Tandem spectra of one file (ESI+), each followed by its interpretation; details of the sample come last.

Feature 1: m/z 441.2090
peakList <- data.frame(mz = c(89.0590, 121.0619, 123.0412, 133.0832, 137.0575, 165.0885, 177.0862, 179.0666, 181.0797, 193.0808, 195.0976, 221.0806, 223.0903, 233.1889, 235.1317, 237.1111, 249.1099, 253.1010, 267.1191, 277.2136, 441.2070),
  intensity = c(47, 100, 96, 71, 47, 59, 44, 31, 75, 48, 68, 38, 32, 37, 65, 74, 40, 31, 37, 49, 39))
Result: Unassigned. RT 10.7 min.

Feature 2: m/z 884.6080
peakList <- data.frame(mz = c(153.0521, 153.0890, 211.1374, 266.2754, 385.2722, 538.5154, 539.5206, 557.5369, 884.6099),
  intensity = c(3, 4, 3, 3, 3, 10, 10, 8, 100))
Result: Unknown. RT 9.4 min.

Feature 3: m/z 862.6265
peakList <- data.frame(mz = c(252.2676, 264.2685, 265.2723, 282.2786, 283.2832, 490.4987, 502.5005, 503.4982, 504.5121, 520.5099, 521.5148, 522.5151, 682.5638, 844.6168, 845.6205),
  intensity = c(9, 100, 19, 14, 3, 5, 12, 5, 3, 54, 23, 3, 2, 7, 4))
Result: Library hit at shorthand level: Hex2Cer 18:1;O2/16:0 | C46H87NO13 | [M+H]+. RT 9.3 min.
Fragment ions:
- 504.5121 C34H66NO+
- 282.2786 C18H36NO+
- 264.2685 C18H34N+
- 252.2676 C17H34N+

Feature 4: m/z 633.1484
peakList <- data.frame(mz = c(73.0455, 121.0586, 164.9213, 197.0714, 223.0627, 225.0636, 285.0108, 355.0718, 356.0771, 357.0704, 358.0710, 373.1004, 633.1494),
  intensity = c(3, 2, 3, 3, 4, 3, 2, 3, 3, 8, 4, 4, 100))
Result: No annotation. RT 8.8 min.

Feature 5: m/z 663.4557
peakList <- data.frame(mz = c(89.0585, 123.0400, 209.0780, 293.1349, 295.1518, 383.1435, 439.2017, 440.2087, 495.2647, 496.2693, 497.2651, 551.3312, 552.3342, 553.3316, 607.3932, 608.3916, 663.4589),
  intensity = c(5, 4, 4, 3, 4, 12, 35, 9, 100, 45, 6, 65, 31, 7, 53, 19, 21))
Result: Level 2: Tris(2,4-di-tert-butylphenyl)phosphate | C42H63O4P | [M+H]+ | CC(C)(C)c1ccc(OP(=O)(Oc2ccc(C(C)(C)C)cc2C(C)(C)C)Oc2ccc(C(C)(C)C)cc2C(C)(C)C)c(C(C)(C)C)c1. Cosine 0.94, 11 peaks. RT 11.0 min.
Fragment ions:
- 608.3916 C38H57O4P+•
- 495.2647 C30H40O4P+
- 439.2017 C26H32O4P+

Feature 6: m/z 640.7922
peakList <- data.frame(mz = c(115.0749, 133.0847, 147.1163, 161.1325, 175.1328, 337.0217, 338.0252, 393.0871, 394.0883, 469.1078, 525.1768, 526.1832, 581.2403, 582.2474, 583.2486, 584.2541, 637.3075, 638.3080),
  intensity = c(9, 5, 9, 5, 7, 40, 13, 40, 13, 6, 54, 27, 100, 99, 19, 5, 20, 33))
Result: Unassigned. RT 8.1 min.

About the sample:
Source: Homo sapiens
Acquired on: maXis
Run details: treatment: shipping simulation; material: urine
Dataset: Urine Storage Study 5.16.22
Tags: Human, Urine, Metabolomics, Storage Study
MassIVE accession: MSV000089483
